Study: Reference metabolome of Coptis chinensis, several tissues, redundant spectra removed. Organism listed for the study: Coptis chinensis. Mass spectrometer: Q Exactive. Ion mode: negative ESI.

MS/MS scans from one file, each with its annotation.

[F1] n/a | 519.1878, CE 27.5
(59.0138, 281) C2H3O2-
(71.0138, 119) C3H3O2-
(73.0292, 16) C3H5O2-
(83.0139, 20) C4H3O2-
(85.0295, 78) C4H5O2-
(89.0242, 74) C3H5O3-
(95.0137, 16) C5H3O2-
(101.0243, 123) C4H5O3-
(113.0242, 61) C5H5O3-
(123.0451, 15) C7H7O2-
(191.0557, 33)
(311.0931, 17) C18H15O5-
(324.1005, 49) C19H16O5-•
(339.1260, 28)
(342.1112, 331) C19H18O6-•
(357.1346, 317) C20H21O6-
(519.1876, 1000) C26H31O11- (precursor)
Interpretation: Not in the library, but it fragments like Isolariciresinol 9'-O-glucoside (COc1cc(C2c3cc(O)c(OC)cc3CC(CO)C2COC2OC(CO)C(O)C(O)C2O)ccc1O) offset by -2.0157 = -H2. So [M-H]- of C26H32O11. The formula is firmer than the structure.

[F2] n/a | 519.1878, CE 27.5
(59.0138, 1000) C2H3O2-
(71.0138, 504) C3H3O2-
(85.0296, 72) C4H5O2-
(89.0245, 659) C3H5O3-
(94.9809, 355)
(101.0245, 246) C4H5O3-
(113.0244, 195) C5H5O3-
(119.0349, 228) C4H7O4-
(161.0455, 42) C6H9O5-
(179.0561, 201) C6H11O6-
(294.0899, 79)
(339.1222, 131)
Interpretation: Ion C26H31O11-, likely [M-H]- of C26H32O11; structure open. Estimated probability 0.97.

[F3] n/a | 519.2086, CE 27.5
(59.0138, 606) C2H3O2-
(71.0137, 339) C3H3O2-
(73.0295, 91) C3H5O2-
(85.0296, 145) C4H5O2-
(97.0294, 111) C5H5O2-
(101.0243, 284) C4H5O3-
(101.0607, 108) C5H9O2-
(113.0245, 146) C5H5O3-
(115.0400, 293) C5H7O3-
(134.0374, 62)
(161.0459, 184) C6H9O5-
(263.1136, 1000) C11H19O7-
(309.0770, 75)
(403.1398, 86) C21H23O8-
Interpretation: The ion is C23H35O13-. Estimated probability 1.00.

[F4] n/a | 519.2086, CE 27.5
(59.0139, 228) C2H3O2-
(71.0136, 78) C3H3O2-
(73.0294, 278) C3H5O2-
(89.0245, 104) C3H5O3-
(101.0244, 74) C4H5O3-
(113.0247, 30) C5H5O3-
(115.0399, 174) C5H7O3-
(123.0818, 152) C8H11O-
(167.0714, 731) C9H11O3-
(197.1181, 32) C11H17O3-
(241.1081, 181) C12H17O5-
(421.1723, 86) C18H29O11- (loss of C5H6O2)
(519.2090, 1000) C23H35O13- (precursor)
Interpretation: The ion is C23H35O13-. Estimated probability 0.99.

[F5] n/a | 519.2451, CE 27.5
(59.0139, 268) C2H3O2-
(71.0138, 250) C3H3O2-
(73.0293, 114) C3H5O2-
(85.0294, 121) C4H5O2-
(89.0244, 63) C3H5O3-
(101.0243, 322) C4H5O3-
(111.0085, 116) C5H3O3-
(113.0247, 115) C5H5O3-
(151.0398, 103) C8H7O3-
(161.0450, 199) C6H9O5-
(313.1663, 171) C16H25O6-
(357.1342, 73)
(459.2235, 1000) C22H35O10- (loss of C2H4O2)
Interpretation: The ion is C24H39O12-. Estimated probability 1.00.

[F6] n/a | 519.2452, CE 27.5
(59.0138, 332) C2H3O2-
(71.0138, 314) C3H3O2-
(73.0294, 93) C3H5O2-
(85.0295, 128) C4H5O2-
(87.0087, 61) C3H3O3-
(88.9881, 205) C2HO4-
(89.0244, 963) C3H5O3-
(101.0244, 338) C4H5O3-
(113.0244, 203) C5H5O3-
(119.0350, 79) C4H7O4-
(176.0482, 60)
(225.1506, 74) C13H21O3-
(387.2027, 238) C19H31O8-
(519.2460, 1000) C24H39O12- (precursor)
Interpretation: The ion is C24H39O12-. Estimated probability 1.00.

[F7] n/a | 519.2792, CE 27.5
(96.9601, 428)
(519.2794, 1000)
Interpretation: No confident match or formula.

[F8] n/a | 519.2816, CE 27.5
(71.0138, 1000) C3H3O2-
(72.9931, 118) C2HO3-
(115.0033, 178) C4H3O4-
(171.1025, 85) C9H15O3-
(211.1337, 80) C12H19O3-
(311.2236, 78) C18H31O4-
(329.2338, 558) C18H33O5-
(403.2698, 109) C21H39O7-
(519.2808, 695) C25H43O11- (precursor)
Interpretation: Ion formula probably C25H43O11-. Estimated probability 0.74.

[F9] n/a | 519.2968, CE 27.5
(59.0138, 1000) C2H3O2-
(71.0137, 41) C3H3O2-
(73.0295, 42) C3H5O2-
Interpretation: Formula C29H44O8 ([M-H]-), rings plus double bonds: 8. No structure assigned.

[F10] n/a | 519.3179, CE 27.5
(59.0139, 96) C2H3O2-
(71.0138, 74) C3H3O2-
(72.9931, 34) C2HO3-
(75.0087, 102) C2H3O3-
(78.9591, 34)
(85.0294, 108) C4H5O2-
(87.0087, 37) C3H3O3-
(99.0085, 35) C4H3O3-
(113.0244, 119) C5H5O3-
(152.9962, 76)
(249.0626, 62) C9H13O8-
(269.2488, 818) C17H33O2-
(519.3182, 1000) C26H47O10- (precursor)
Interpretation: Ion C26H47O10-, likely [M-H]- of C26H48O10; structure open. Class: Fatty Acyls. Estimated probability 0.99.

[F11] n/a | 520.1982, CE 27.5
(312.1266, 63)
(326.1163, 78)
(444.1455, 57) C26H22NO6- (loss of C3H8O2)
(445.1183, 109) C25H19NO7-•
(454.1289, 59) C27H20NO6- (loss of C2H10O2)
(456.1440, 147) C27H22NO6- (loss of C2H8O2)
(460.1408, 289) C26H22NO7- (loss of C3H8O)
(472.1406, 472) C27H22NO7- (loss of C2H8O)
(475.1641, 63)
(487.1595, 64)
(490.1887, 370) C28H28NO7- (loss of CH2O)
(502.1874, 1000) C29H28NO7- (loss of H2O)
(520.1981, 60) C29H30NO8- (precursor)
Interpretation: Ion C29H30NO8-, likely [M-H]- of C29H31NO8; structure open. Estimated probability 0.99.
Candidates for C29H31NO8 [M-H]-, with the chance of each: COc1cc(C2Oc3c(OC)cc(C=CC(=O)NCCc4ccc(O)cc4)cc3C2CO)cc(OC)c1O (in silico) 0.11; not listed 0.89

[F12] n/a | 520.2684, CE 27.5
(78.9590, 365) O3P-
(152.9958, 1000) C3H6O5P-
(433.2366, 272) C21H38O7P- (loss of C3H5NO2)
(520.2689, 265) C24H43NO9P- (precursor)
Interpretation: Ion C24H43NO9P-, likely [M-H]- of C24H44NO9P; structure open. Class: Glycerophospholipids. Estimated probability 1.00.

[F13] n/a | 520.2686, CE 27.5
(78.9590, 357) O3P-
(152.9958, 1000) C3H6O5P-
(279.2325, 43) C18H31O2-
(433.2359, 272) C21H38O7P- (loss of C3H5NO2)
(520.2684, 280) C24H43NO9P- (precursor)
Interpretation: Ion C24H43NO9P-, likely [M-H]- of C24H44NO9P; structure open. Class: Glycerophospholipids. Estimated probability 1.00.

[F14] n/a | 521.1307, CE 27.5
(59.0138, 92) C2H3O2-
(71.0138, 47) C3H3O2-
(81.0346, 52) C5H5O-
(109.0293, 48) C6H5O2-
(111.0451, 516) C6H7O2-
(127.0401, 1000) C6H7O3-
(137.0244, 82) C7H5O3-
(155.0350, 657) C7H7O4-
(164.0474, 95)
(179.0716, 75) C10H11O3-
(199.0249, 748) C8H7O6-
(281.0817, 50) C17H13O4-
(321.0988, 53) C16H17O7-
(476.1692, 49)
(491.1928, 275)
(503.1927, 296)
Interpretation: Ion formula probably C24H25O13-. Estimated probability 0.86.
Candidates for C24H26O13 [M-H]-, with the chance of each: CC=CC=CC(=O)OOC(=O)CC(O)(CC(=O)OOC(=O)C=CC=CC)C(=O)OOC(=O)C=CC=CC 0.20; not listed 0.80

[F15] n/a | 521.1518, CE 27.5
(72.9930, 484) C2HO3-
(123.0452, 125) C7H7O2-
(135.0453, 149) C8H7O2-
(179.0351, 551) C9H7O4-
(197.0457, 713) C9H9O5-
(521.1520, 1000) C21H29O15- (precursor)
Interpretation: The ion is C21H29O15-. Estimated probability 1.00.

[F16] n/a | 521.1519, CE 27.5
(72.9930, 585) C2HO3-
(75.0086, 55) C2H3O3-
(123.0452, 137) C7H7O2-
(135.0452, 206) C8H7O2-
(179.0350, 588) C9H7O4-
(179.0561, 339) C6H11O6-
(197.0457, 863) C9H9O5-
(521.1517, 1000) C21H29O15- (precursor)
Interpretation: The ion is C21H29O15-. Estimated probability 1.00.

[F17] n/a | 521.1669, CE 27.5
(59.0139, 194) C2H3O2-
(71.0138, 41) C3H3O2-
(101.0242, 69) C4H5O3-
(117.0343, 77) C8H5O-
(119.0502, 248) C8H7O-
(145.0296, 1000) C9H5O2-
(161.0245, 116) C9H5O3-
(161.0604, 215) C10H9O2-
(162.0324, 337) C9H6O3-•
(163.0400, 393) C9H7O3-
(164.0474, 87)
(165.0555, 101) C9H9O3-
(177.0563, 95) C10H9O3-
(190.0271, 145) C10H6O4-•
(205.0505, 632) C11H9O4-
(223.0612, 118) C11H11O5-
(235.0613, 67) C12H11O5-
(265.0731, 184) C13H13O6-
(485.1671, 424)
(503.1562, 667) C25H27O11- (loss of H2O)
(521.1654, 432) C25H29O12- (precursor)
Interpretation: Ion C25H29O12-, likely [M-H]- of C25H30O12; structure open. Estimated probability 0.97.

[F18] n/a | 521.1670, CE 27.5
(59.0139, 59) C2H3O2-
(117.0345, 82) C8H5O-
(119.0501, 211) C8H7O-
(145.0295, 1000) C9H5O2-
(161.0243, 71) C9H5O3-
(161.0612, 181) C10H9O2-
(162.0323, 304) C9H6O3-•
(163.0403, 396) C9H7O3-
(175.0765, 94) C11H11O2-
(177.0564, 110) C10H9O3-
(178.0634, 61)
(205.0508, 228) C11H9O4-
(235.0612, 58) C12H11O5-
(265.0722, 167) C13H13O6-
(329.1403, 268) C19H21O5-
(503.1573, 498) C25H27O11- (loss of H2O)
(521.1663, 379) C25H29O12- (precursor)
Interpretation: Ion C25H29O12-, likely [M-H]- of C25H30O12; structure open. Estimated probability 0.99.

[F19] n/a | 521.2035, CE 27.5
(59.0138, 1000) C2H3O2-
(71.0138, 567) C3H3O2-
(85.0294, 84) C4H5O2-
(89.0244, 788) C3H5O3-
(101.0244, 346) C4H5O3-
(113.0245, 242) C5H5O3-
(119.0349, 285) C4H7O4-
(160.0527, 108) C10H8O2-•
(175.0762, 68) C11H11O2-
(179.0562, 258) C6H11O6-
(190.0632, 131) C11H10O3-•
(205.0870, 87) C12H13O3-
(296.1054, 113) C18H16O4-•
(311.1304, 81) C19H19O4-
(341.1382, 170)
(521.2045, 539) C26H33O11- (precursor)
Interpretation: Ion C26H33O11-, likely [M-H]- of C26H34O11; structure open. Class: Lignan glycosides. Estimated probability 1.00.

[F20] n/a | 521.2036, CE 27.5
(59.0139, 1000) C2H3O2-
(71.0138, 551) C3H3O2-
(85.0295, 84) C4H5O2-
(89.0244, 692) C3H5O3-
(101.0245, 252) C4H5O3-
(113.0245, 240) C5H5O3-
(119.0350, 251) C4H7O4-
(143.0347, 57) C6H7O4-
(161.0455, 84) C6H9O5-
(179.0561, 244) C6H11O6-
(190.0634, 110) C11H10O3-•
(201.1135, 288) C10H17O4-
(205.0878, 54) C12H13O3-
(296.1052, 94)
(311.1299, 56) C19H19O4-
(329.1404, 49) C19H21O5-
(341.1404, 173) C20H21O5-
(363.1661, 296) C16H27O9-
(521.2036, 358) C26H33O11- (precursor)
Interpretation: Ion C26H33O11-, likely [M-H]- of C26H34O11; structure open. Class: Lignan glycosides. Estimated probability 0.97.
